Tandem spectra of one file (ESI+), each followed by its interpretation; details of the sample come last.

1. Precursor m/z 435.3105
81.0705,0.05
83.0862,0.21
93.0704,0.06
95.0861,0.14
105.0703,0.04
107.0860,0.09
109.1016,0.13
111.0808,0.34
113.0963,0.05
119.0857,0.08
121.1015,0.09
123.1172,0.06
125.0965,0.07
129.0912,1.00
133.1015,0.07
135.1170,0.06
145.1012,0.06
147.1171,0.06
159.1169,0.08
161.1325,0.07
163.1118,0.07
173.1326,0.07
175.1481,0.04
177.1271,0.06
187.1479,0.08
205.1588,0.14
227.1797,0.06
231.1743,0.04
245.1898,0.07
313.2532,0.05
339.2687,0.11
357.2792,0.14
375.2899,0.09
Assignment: Composition C26H43O5+; not identified further. (p = 0.95). Elutes at 346 s.
Annotated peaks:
  375.2899 C24H39O3+
  357.2792 C24H37O2+
  339.2687 C24H35O+
  313.2532 C22H33O+
  245.1898 C17H25O+
  231.1743 C16H23O+
  227.1797 C17H23+
  205.1588 C14H21O+
  187.1479 C14H19+
  177.1271 C12H17O+
  175.1481 C13H19+
  173.1326 C13H17+
  163.1118 C11H15O+
  161.1325 C12H17+
  159.1169 C12H15+
  147.1171 C11H15+
  145.1012 C11H13+
  135.1170 C10H15+
  133.1015 C10H13+
  129.0912 C7H13O2+
  125.0965 C8H13O+
  123.1172 C9H15+
  121.1015 C9H13+
  119.0857 C9H11+
  113.0963 C7H13O+
  111.0808 C7H11O+
  109.1016 C8H13+
  107.0860 C8H11+
  105.0703 C8H9+
  95.0861 C7H11+
  93.0704 C7H9+
  83.0862 C6H11+
  81.0705 C6H9+

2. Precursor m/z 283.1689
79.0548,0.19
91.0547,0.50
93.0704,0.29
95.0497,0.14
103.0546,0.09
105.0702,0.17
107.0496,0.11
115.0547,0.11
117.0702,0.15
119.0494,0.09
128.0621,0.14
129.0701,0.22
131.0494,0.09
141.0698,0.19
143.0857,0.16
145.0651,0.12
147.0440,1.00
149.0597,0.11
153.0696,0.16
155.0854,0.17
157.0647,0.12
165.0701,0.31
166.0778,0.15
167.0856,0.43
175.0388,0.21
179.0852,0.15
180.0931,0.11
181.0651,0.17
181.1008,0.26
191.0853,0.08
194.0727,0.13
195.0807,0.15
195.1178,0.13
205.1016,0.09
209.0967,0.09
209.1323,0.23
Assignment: Composition C19H23O2+; not identified further. (p = 1.00). Elutes at 347 s.
Annotated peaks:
  209.1323 C16H17+
  209.0967 C15H13O+
  205.1016 C16H13+
  195.1178 C15H15+
  195.0807 C14H11O+
  194.0727 C14H10O+•
  181.1008 C14H13+
  181.0651 C13H9O+
  180.0931 C14H12+•
  179.0852 C14H11+
  167.0856 C13H11+
  166.0778 C13H10+•
  165.0701 C13H9+
  157.0647 C11H9O+
  155.0854 C12H11+
  153.0696 C12H9+
  149.0597 C9H9O2+
  147.0440 C9H7O2+
  145.0651 C10H9O+
  143.0857 C11H11+
  141.0698 C11H9+
  131.0494 C9H7O+
  129.0701 C10H9+
  128.0621 C10H8+•
  119.0494 C8H7O+
  117.0702 C9H9+
  115.0547 C9H7+
  107.0496 C7H7O+
  105.0702 C8H9+
  103.0546 C8H7+
  95.0497 C6H7O+
  93.0704 C7H9+
  91.0547 C7H7+
  79.0548 C6H7+

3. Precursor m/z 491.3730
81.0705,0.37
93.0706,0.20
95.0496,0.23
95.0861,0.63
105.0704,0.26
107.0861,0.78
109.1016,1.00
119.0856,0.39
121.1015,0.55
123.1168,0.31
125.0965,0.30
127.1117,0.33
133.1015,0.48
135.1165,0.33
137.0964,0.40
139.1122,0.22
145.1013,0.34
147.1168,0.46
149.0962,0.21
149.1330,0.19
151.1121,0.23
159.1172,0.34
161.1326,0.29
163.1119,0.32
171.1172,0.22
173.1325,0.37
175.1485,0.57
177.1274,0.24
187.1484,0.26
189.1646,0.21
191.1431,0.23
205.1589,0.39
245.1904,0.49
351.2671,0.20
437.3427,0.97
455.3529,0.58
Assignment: Level 3: related to the [M+H-H2O]+ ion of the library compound, CC1CC(C(O)C(C)(C)O)OC2CC3(C)C4(C)CCC5C(C)(C)C(=O)CCC5(C)C4CCC3(O)C12O, with +H2 (+2.0157 Da). That gives C30H51O5+. The formula is firmer than the structure. Elutes at 354 s.
Annotated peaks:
  455.3529 C30H47O3+
  205.1589 C14H21O+
  189.1646 C14H21+
  187.1484 C14H19+
  177.1274 C12H17O+
  175.1485 C13H19+
  173.1325 C13H17+
  171.1172 C13H15+
  163.1119 C11H15O+
  161.1326 C12H17+
  159.1172 C12H15+
  151.1121 C10H15O+
  149.1330 C11H17+
  149.0962 C10H13O+
  147.1168 C11H15+
  145.1013 C11H13+
  135.1165 C10H15+
  133.1015 C10H13+
  127.1117 C8H15O+
  125.0965 C8H13O+
  123.1168 C9H15+
  121.1015 C9H13+
  119.0856 C9H11+
  109.1016 C8H13+
  107.0861 C8H11+
  105.0704 C8H9+
  95.0861 C7H11+
  95.0496 C6H7O+
  93.0706 C7H9+
  81.0705 C6H9+

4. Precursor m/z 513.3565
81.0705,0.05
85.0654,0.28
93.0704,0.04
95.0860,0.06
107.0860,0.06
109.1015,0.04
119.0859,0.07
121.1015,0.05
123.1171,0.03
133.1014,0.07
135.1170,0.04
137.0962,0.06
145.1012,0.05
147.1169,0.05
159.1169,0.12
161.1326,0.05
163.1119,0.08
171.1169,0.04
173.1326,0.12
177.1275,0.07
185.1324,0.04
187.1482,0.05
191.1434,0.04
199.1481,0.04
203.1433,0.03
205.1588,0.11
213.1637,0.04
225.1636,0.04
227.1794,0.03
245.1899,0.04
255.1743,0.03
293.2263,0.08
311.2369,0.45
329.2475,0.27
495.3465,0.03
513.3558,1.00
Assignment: Composition C32H49O5+; not identified further. (p = 1.00). Elutes at 355 s.
Annotated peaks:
  513.3558 precursor
  495.3465 C32H47O4+
  329.2475 C22H33O2+
  311.2369 C22H31O+
  293.2263 C22H29+
  255.1743 C18H23O+
  245.1899 C17H25O+
  227.1794 C17H23+
  225.1636 C17H21+
  213.1637 C16H21+
  205.1588 C14H21O+
  203.1433 C14H19O+
  199.1481 C15H19+
  191.1434 C13H19O+
  187.1482 C14H19+
  185.1324 C14H17+
  177.1275 C12H17O+
  173.1326 C13H17+
  171.1169 C13H15+
  163.1119 C11H15O+
  161.1326 C12H17+
  159.1169 C12H15+
  147.1169 C11H15+
  145.1012 C11H13+
  137.0962 C9H13O+
  135.1170 C10H15+
  133.1014 C10H13+
  123.1171 C9H15+
  121.1015 C9H13+
  119.0859 C9H11+
  109.1015 C8H13+
  107.0860 C8H11+
  95.0860 C7H11+
  93.0704 C7H9+
  85.0654 C5H9O+
  81.0705 C6H9+

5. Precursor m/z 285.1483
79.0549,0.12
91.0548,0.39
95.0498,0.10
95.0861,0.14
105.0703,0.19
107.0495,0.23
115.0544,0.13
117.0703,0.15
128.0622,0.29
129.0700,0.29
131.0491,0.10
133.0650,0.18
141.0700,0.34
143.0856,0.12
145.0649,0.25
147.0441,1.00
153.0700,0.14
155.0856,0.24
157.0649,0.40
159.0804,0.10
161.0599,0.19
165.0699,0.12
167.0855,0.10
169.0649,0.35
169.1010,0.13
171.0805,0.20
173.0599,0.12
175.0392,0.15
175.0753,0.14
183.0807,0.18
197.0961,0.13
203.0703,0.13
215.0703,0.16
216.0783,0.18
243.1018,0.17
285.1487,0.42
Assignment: Composition C18H21O3+; not identified further. (p = 0.93). Elutes at 355 s.
Annotated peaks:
  285.1487 precursor
  243.1018 C15H15O3+
  216.0783 C13H12O3+•
  215.0703 C13H11O3+
  203.0703 C12H11O3+
  197.0961 C14H13O+
  183.0807 C13H11O+
  175.0753 C11H11O2+
  175.0392 C10H7O3+
  173.0599 C11H9O2+
  171.0805 C12H11O+
  169.1010 C13H13+
  169.0649 C12H9O+
  167.0855 C13H11+
  165.0699 C13H9+
  161.0599 C10H9O2+
  159.0804 C11H11O+
  157.0649 C11H9O+
  155.0856 C12H11+
  153.0700 C12H9+
  147.0441 C9H7O2+
  145.0649 C10H9O+
  143.0856 C11H11+
  141.0700 C11H9+
  133.0650 C9H9O+
  131.0491 C9H7O+
  129.0700 C10H9+
  128.0622 C10H8+•
  117.0703 C9H9+
  115.0544 C9H7+
  107.0495 C7H7O+
  105.0703 C8H9+
  95.0861 C7H11+
  95.0498 C6H7O+
  91.0548 C7H7+
  79.0549 C6H7+

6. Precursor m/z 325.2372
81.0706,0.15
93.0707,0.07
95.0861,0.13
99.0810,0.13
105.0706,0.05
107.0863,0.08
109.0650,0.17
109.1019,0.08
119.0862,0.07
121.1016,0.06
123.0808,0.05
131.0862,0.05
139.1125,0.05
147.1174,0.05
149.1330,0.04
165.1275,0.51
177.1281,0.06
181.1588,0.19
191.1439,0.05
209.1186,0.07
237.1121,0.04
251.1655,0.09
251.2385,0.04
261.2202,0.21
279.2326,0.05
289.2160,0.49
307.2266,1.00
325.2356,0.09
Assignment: Likely formula C19H32O4 ([M+H]+, ion C19H33O4+). (p = 0.94). Elutes at 356 s.
Annotated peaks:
  325.2356 precursor
  307.2266 C19H31O3+
  289.2160 C19H29O2+
  279.2326 C18H31O2+
  251.2385 C17H31O+
  251.1655 C15H23O3+
  209.1186 C12H17O3+
  191.1439 C13H19O+
  181.1588 C12H21O+
  177.1281 C12H17O+
  165.1275 C11H17O+
  149.1330 C11H17+
  147.1174 C11H15+
  139.1125 C9H15O+
  131.0862 C10H11+
  123.0808 C8H11O+
  121.1016 C9H13+
  119.0862 C9H11+
  109.1019 C8H13+
  109.0650 C7H9O+
  107.0863 C8H11+
  105.0706 C8H9+
  99.0810 C6H11O+
  95.0861 C7H11+
  93.0707 C7H9+
  81.0706 C6H9+

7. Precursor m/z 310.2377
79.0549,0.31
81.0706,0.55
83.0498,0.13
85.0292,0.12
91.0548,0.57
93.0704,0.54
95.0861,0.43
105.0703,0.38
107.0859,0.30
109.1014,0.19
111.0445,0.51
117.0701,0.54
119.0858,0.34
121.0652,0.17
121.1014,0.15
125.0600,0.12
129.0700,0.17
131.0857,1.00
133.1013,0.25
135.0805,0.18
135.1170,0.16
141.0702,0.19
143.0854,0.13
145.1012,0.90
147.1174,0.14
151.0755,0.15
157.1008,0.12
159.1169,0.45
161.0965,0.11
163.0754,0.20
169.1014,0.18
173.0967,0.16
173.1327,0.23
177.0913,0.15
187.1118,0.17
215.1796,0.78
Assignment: Likely formula C18H28O3 ([M+NH4]+, ion C18H32NO3+). (p = 0.73). Elutes at 359 s.
Annotated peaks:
  215.1796 C16H23+
  169.1014 C13H13+
  163.0754 C10H11O2+
  161.0965 C11H13O+
  159.1169 C12H15+
  157.1008 C12H13+
  151.0755 C9H11O2+
  147.1174 C11H15+
  145.1012 C11H13+
  143.0854 C11H11+
  141.0702 C11H9+
  135.1170 C10H15+
  135.0805 C9H11O+
  133.1013 C10H13+
  131.0857 C10H11+
  129.0700 C10H9+
  125.0600 C7H9O2+
  121.1014 C9H13+
  121.0652 C8H9O+
  119.0858 C9H11+
  117.0701 C9H9+
  111.0445 C6H7O2+
  109.1014 C8H13+
  107.0859 C8H11+
  105.0703 C8H9+
  95.0861 C7H11+
  93.0704 C7H9+
  91.0548 C7H7+
  85.0292 C4H5O2+
  83.0498 C5H7O+
  81.0706 C6H9+
  79.0549 C6H7+

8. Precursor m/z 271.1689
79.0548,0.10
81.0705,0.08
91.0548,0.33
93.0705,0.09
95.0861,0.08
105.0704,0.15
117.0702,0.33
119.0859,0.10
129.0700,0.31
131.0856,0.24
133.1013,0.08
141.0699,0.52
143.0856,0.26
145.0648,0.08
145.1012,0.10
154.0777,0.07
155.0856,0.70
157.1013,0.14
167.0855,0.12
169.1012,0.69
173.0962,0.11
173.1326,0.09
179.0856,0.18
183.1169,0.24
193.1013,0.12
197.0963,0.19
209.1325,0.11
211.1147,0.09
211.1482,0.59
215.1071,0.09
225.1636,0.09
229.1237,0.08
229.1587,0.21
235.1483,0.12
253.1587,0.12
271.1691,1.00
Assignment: Composition C18H23O2+; not identified further. (p = 1.00). Elutes at 362 s.
Annotated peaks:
  271.1691 precursor
  253.1587 C18H21O+
  235.1483 C18H19+
  229.1587 C16H21O+
  229.1237 C15H17O2+
  225.1636 C17H21+
  215.1071 C14H15O2+
  211.1482 C16H19+
  209.1325 C16H17+
  197.0963 C14H13O+
  193.1013 C15H13+
  183.1169 C14H15+
  173.1326 C13H17+
  173.0962 C12H13O+
  169.1012 C13H13+
  167.0855 C13H11+
  157.1013 C12H13+
  155.0856 C12H11+
  154.0777 C12H10+•
  145.1012 C11H13+
  145.0648 C10H9O+
  143.0856 C11H11+
  141.0699 C11H9+
  133.1013 C10H13+
  131.0856 C10H11+
  129.0700 C10H9+
  119.0859 C9H11+
  117.0702 C9H9+
  105.0704 C8H9+
  95.0861 C7H11+
  93.0705 C7H9+
  91.0548 C7H7+
  81.0705 C6H9+
  79.0548 C6H7+

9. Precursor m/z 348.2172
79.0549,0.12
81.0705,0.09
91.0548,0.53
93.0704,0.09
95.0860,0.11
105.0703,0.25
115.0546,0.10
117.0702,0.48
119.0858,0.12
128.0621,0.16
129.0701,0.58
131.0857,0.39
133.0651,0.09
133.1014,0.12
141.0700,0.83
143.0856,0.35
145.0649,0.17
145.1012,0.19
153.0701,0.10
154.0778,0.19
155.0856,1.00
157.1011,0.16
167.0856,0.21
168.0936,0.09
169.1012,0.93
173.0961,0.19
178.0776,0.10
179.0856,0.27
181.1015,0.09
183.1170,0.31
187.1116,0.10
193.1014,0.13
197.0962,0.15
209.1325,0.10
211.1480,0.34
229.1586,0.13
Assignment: Composition C20H30NO4+; not identified further. (p = 1.00). Elutes at 364 s.
Annotated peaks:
  229.1586 C16H21O+
  211.1480 C16H19+
  187.1116 C13H15O+
  183.1170 C14H15+
  181.1015 C14H13+
  179.0856 C14H11+
  173.0961 C12H13O+
  169.1012 C13H13+
  167.0856 C13H11+
  157.1011 C12H13+
  155.0856 C12H11+
  154.0778 C12H10+•
  153.0701 C12H9+
  145.1012 C11H13+
  145.0649 C10H9O+
  143.0856 C11H11+
  141.0700 C11H9+
  133.1014 C10H13+
  133.0651 C9H9O+
  131.0857 C10H11+
  129.0701 C10H9+
  128.0621 C10H8+•
  119.0858 C9H11+
  117.0702 C9H9+
  115.0546 C9H7+
  105.0703 C8H9+
  95.0860 C7H11+
  93.0704 C7H9+
  91.0548 C7H7+
  81.0705 C6H9+
  79.0549 C6H7+

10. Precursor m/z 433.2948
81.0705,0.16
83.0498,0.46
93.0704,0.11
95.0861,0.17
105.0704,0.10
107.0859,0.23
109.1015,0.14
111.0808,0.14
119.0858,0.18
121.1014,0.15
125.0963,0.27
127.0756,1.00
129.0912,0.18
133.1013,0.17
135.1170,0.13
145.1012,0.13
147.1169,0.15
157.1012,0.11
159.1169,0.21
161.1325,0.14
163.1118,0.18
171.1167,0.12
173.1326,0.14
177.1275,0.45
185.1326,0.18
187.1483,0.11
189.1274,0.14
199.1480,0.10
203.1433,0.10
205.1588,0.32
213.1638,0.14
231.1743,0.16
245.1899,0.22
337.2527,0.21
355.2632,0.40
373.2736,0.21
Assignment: Composition C26H41O5+; not identified further. (p = 0.97). Elutes at 368 s.
Annotated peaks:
  373.2736 C24H37O3+
  355.2632 C24H35O2+
  337.2527 C24H33O+
  245.1899 C17H25O+
  231.1743 C16H23O+
  213.1638 C16H21+
  205.1588 C14H21O+
  203.1433 C14H19O+
  199.1480 C15H19+
  189.1274 C13H17O+
  187.1483 C14H19+
  185.1326 C14H17+
  177.1275 C12H17O+
  173.1326 C13H17+
  171.1167 C13H15+
  163.1118 C11H15O+
  161.1325 C12H17+
  159.1169 C12H15+
  157.1012 C12H13+
  147.1169 C11H15+
  145.1012 C11H13+
  135.1170 C10H15+
  133.1013 C10H13+
  129.0912 C7H13O2+
  127.0756 C7H11O2+
  125.0963 C8H13O+
  121.1014 C9H13+
  119.0858 C9H11+
  111.0808 C7H11O+
  109.1015 C8H13+
  107.0859 C8H11+
  105.0704 C8H9+
  95.0861 C7H11+
  93.0704 C7H9+
  83.0498 C5H7O+
  81.0705 C6H9+

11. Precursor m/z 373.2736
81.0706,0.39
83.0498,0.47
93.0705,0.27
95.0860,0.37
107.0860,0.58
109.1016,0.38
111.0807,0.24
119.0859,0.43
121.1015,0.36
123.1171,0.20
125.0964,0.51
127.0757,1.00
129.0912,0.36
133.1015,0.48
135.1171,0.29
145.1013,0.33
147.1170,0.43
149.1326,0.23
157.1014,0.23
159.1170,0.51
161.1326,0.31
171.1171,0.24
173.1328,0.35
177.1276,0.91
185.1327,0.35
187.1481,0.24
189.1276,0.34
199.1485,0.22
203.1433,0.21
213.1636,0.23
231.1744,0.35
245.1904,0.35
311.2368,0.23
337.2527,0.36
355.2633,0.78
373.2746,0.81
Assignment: Composition C24H37O3+; not identified further. (p = 1.00) Possibly an in-source product of scan 10. Elutes at 368 s.
Annotated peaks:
  373.2746 precursor
  355.2633 C24H35O2+
  337.2527 C24H33O+
  311.2368 C22H31O+
  245.1904 C17H25O+
  231.1744 C16H23O+
  213.1636 C16H21+
  203.1433 C14H19O+
  199.1485 C15H19+
  189.1276 C13H17O+
  187.1481 C14H19+
  185.1327 C14H17+
  177.1276 C12H17O+
  173.1328 C13H17+
  171.1171 C13H15+
  161.1326 C12H17+
  159.1170 C12H15+
  157.1014 C12H13+
  149.1326 C11H17+
  147.1170 C11H15+
  145.1013 C11H13+
  135.1171 C10H15+
  133.1015 C10H13+
  129.0912 C7H13O2+
  127.0757 C7H11O2+
  125.0964 C8H13O+
  123.1171 C9H15+
  121.1015 C9H13+
  119.0859 C9H11+
  111.0807 C7H11O+
  109.1016 C8H13+
  107.0860 C8H11+
  95.0860 C7H11+
  93.0705 C7H9+
  83.0498 C5H7O+
  81.0706 C6H9+

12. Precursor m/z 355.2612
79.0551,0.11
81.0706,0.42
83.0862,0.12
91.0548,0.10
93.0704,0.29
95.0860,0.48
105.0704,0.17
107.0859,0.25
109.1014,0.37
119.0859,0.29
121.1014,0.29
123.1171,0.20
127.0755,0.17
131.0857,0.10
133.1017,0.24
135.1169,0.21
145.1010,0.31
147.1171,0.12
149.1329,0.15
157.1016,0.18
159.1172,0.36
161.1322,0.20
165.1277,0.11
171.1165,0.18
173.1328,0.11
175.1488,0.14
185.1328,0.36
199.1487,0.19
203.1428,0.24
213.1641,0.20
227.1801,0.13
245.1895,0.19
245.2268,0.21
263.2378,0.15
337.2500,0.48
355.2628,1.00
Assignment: Composition C24H35O2+; not identified further. Likely class: Steroids and steroid derivatives. (p = 1.00) Co-elutes with scan 10, which gives this ion as a fragment: possibly formed in the source. Elutes at 368 s.
Annotated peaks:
  355.2628 precursor
  263.2378 C18H31O+
  245.2268 C18H29+
  245.1895 C17H25O+
  227.1801 C17H23+
  213.1641 C16H21+
  203.1428 C14H19O+
  199.1487 C15H19+
  185.1328 C14H17+
  175.1488 C13H19+
  173.1328 C13H17+
  171.1165 C13H15+
  165.1277 C11H17O+
  161.1322 C12H17+
  159.1172 C12H15+
  157.1016 C12H13+
  149.1329 C11H17+
  147.1171 C11H15+
  145.1010 C11H13+
  135.1169 C10H15+
  133.1017 C10H13+
  131.0857 C10H11+
  127.0755 C7H11O2+
  123.1171 C9H15+
  121.1014 C9H13+
  119.0859 C9H11+
  109.1014 C8H13+
  107.0859 C8H11+
  105.0704 C8H9+
  95.0860 C7H11+
  93.0704 C7H9+
  91.0548 C7H7+
  83.0862 C6H11+
  81.0706 C6H9+
  79.0551 C6H7+

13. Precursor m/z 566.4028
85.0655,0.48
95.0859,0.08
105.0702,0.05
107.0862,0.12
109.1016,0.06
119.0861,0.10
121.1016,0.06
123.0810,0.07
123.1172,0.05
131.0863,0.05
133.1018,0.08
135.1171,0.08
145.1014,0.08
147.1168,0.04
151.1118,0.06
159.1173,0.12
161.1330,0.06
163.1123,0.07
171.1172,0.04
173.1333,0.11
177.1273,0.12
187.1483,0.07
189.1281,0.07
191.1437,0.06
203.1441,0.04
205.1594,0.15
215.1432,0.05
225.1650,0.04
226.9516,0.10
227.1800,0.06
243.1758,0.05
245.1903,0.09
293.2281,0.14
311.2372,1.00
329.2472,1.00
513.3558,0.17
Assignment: Likely formula C32H52O7 ([M+NH4]+, ion C32H56NO7+). (p = 0.98). Elutes at 369 s.
Annotated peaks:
  329.2472 C22H33O2+
  311.2372 C22H31O+
  293.2281 C22H29+
  245.1903 C17H25O+
  243.1758 C17H23O+
  227.1800 C17H23+
  225.1650 C17H21+
  215.1432 C15H19O+
  205.1594 C14H21O+
  203.1441 C14H19O+
  191.1437 C13H19O+
  189.1281 C13H17O+
  187.1483 C14H19+
  177.1273 C12H17O+
  173.1333 C13H17+
  171.1172 C13H15+
  163.1123 C11H15O+
  161.1330 C12H17+
  159.1173 C12H15+
  151.1118 C10H15O+
  147.1168 C11H15+
  145.1014 C11H13+
  135.1171 C10H15+
  133.1018 C10H13+
  131.0863 C10H11+
  123.1172 C9H15+
  123.0810 C8H11O+
  121.1016 C9H13+
  119.0861 C9H11+
  109.1016 C8H13+
  107.0862 C8H11+
  105.0702 C8H9+
  95.0859 C7H11+
  85.0655 C5H9O+

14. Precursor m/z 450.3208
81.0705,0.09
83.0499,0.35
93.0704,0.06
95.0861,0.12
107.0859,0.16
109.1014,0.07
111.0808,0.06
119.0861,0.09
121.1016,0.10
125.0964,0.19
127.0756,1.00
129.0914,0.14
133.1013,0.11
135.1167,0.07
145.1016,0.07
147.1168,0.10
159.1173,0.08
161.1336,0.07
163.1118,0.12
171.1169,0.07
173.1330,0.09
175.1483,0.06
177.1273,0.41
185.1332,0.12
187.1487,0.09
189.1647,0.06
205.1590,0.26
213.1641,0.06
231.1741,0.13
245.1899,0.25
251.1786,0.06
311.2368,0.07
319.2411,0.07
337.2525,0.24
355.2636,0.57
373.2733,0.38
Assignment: Composition C26H44NO5+; not identified further. (p = 0.99). Elutes at 375 s.
Annotated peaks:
  373.2733 C24H37O3+
  355.2636 C24H35O2+
  337.2525 C24H33O+
  245.1899 C17H25O+
  231.1741 C16H23O+
  213.1641 C16H21+
  205.1590 C14H21O+
  189.1647 C14H21+
  187.1487 C14H19+
  185.1332 C14H17+
  177.1273 C12H17O+
  175.1483 C13H19+
  173.1330 C13H17+
  171.1169 C13H15+
  163.1118 C11H15O+
  161.1336 C12H17+
  159.1173 C12H15+
  147.1168 C11H15+
  145.1016 C11H13+
  135.1167 C10H15+
  133.1013 C10H13+
  129.0914 C7H13O2+
  127.0756 C7H11O2+
  125.0964 C8H13O+
  121.1016 C9H13+
  119.0861 C9H11+
  111.0808 C7H11O+
  109.1014 C8H13+
  107.0859 C8H11+
  95.0861 C7H11+
  93.0704 C7H9+
  83.0499 C5H7O+
  81.0705 C6H9+

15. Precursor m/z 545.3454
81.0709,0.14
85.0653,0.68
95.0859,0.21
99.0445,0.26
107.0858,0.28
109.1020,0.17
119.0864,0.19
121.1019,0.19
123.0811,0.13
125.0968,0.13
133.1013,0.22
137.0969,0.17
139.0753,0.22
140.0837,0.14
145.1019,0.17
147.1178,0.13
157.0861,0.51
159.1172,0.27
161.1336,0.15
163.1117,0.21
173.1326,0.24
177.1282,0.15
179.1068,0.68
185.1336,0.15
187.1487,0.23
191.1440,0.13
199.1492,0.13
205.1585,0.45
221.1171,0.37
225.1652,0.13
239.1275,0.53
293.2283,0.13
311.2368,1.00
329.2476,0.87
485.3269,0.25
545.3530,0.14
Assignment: Composition C32H49O7+; not identified further. (p = 0.98). Elutes at 378 s.
Annotated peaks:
  545.3530 precursor
  485.3269 C30H45O5+
  329.2476 C22H33O2+
  311.2368 C22H31O+
  293.2283 C22H29+
  239.1275 C13H19O4+
  225.1652 C17H21+
  221.1171 C13H17O3+
  205.1585 C14H21O+
  199.1492 C15H19+
  191.1440 C13H19O+
  187.1487 C14H19+
  185.1336 C14H17+
  179.1068 C11H15O2+
  177.1282 C12H17O+
  173.1326 C13H17+
  163.1117 C11H15O+
  161.1336 C12H17+
  159.1172 C12H15+
  157.0861 C8H13O3+
  147.1178 C11H15+
  145.1019 C11H13+
  139.0753 C8H11O2+
  137.0969 C9H13O+
  133.1013 C10H13+
  125.0968 C8H13O+
  123.0811 C8H11O+
  121.1019 C9H13+
  119.0864 C9H11+
  109.1020 C8H13+
  107.0858 C8H11+
  99.0445 C5H7O2+
  95.0859 C7H11+
  85.0653 C5H9O+
  81.0709 C6H9+

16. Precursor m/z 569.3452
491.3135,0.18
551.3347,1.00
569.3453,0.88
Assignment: Ion formula probably C32H50NaO7+. (p = 0.88). Elutes at 379 s.
Annotated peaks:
  569.3453 precursor
  551.3347 C32H48NaO6+
  491.3135 C30H44NaO4+

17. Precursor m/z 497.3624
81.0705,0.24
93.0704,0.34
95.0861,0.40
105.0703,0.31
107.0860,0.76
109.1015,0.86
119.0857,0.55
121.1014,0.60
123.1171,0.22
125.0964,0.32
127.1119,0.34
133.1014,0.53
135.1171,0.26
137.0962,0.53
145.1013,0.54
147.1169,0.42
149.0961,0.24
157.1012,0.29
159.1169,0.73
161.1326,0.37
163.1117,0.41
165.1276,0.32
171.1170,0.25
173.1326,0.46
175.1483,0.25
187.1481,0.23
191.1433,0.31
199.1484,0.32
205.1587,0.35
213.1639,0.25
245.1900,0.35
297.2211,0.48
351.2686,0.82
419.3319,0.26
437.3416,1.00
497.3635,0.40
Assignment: Composition C32H49O4+; not identified further. Likely class: Prenol lipids. (p = 1.00). Elutes at 382 s.
Annotated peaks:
  497.3635 precursor
  437.3416 C30H45O2+
  419.3319 C30H43O+
  351.2686 C25H35O+
  297.2211 C21H29O+
  245.1900 C17H25O+
  213.1639 C16H21+
  205.1587 C14H21O+
  199.1484 C15H19+
  191.1433 C13H19O+
  187.1481 C14H19+
  175.1483 C13H19+
  173.1326 C13H17+
  171.1170 C13H15+
  165.1276 C11H17O+
  163.1117 C11H15O+
  161.1326 C12H17+
  159.1169 C12H15+
  157.1012 C12H13+
  149.0961 C10H13O+
  147.1169 C11H15+
  145.1013 C11H13+
  137.0962 C9H13O+
  135.1171 C10H15+
  133.1014 C10H13+
  127.1119 C8H15O+
  125.0964 C8H13O+
  123.1171 C9H15+
  121.1014 C9H13+
  119.0857 C9H11+
  109.1015 C8H13+
  107.0860 C8H11+
  105.0703 C8H9+
  95.0861 C7H11+
  93.0704 C7H9+
  81.0705 C6H9+

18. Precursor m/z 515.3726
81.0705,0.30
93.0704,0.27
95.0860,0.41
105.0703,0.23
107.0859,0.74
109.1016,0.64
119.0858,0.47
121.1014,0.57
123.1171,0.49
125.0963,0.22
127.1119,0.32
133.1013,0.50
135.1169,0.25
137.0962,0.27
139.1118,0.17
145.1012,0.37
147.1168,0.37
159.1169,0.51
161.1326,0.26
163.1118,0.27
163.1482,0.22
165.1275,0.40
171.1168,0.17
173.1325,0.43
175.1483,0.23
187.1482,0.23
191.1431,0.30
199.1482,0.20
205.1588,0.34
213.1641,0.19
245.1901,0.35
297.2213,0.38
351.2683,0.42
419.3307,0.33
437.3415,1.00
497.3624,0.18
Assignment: Likely formula C32H50O5 ([M+H]+, ion C32H51O5+). (p = 0.78). Elutes at 382 s.
Annotated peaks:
  497.3624 C32H49O4+
  437.3415 C30H45O2+
  419.3307 C30H43O+
  351.2683 C25H35O+
  297.2213 C21H29O+
  245.1901 C17H25O+
  213.1641 C16H21+
  205.1588 C14H21O+
  199.1482 C15H19+
  191.1431 C13H19O+
  187.1482 C14H19+
  175.1483 C13H19+
  173.1325 C13H17+
  171.1168 C13H15+
  165.1275 C11H17O+
  163.1482 C12H19+
  163.1118 C11H15O+
  161.1326 C12H17+
  159.1169 C12H15+
  147.1168 C11H15+
  145.1012 C11H13+
  139.1118 C9H15O+
  137.0962 C9H13O+
  135.1169 C10H15+
  133.1013 C10H13+
  127.1119 C8H15O+
  125.0963 C8H13O+
  123.1171 C9H15+
  121.1014 C9H13+
  119.0858 C9H11+
  109.1016 C8H13+
  107.0859 C8H11+
  105.0703 C8H9+
  95.0860 C7H11+
  93.0704 C7H9+
  81.0705 C6H9+

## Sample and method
Species: Stachytarpheta cayennensis
MS platform: Q Exactive
Extract: methanol-water (4:1)
Material: plant
Method: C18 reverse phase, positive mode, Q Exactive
Latitude and longitude as deposited: 21.64 N, 158.07 W
Study: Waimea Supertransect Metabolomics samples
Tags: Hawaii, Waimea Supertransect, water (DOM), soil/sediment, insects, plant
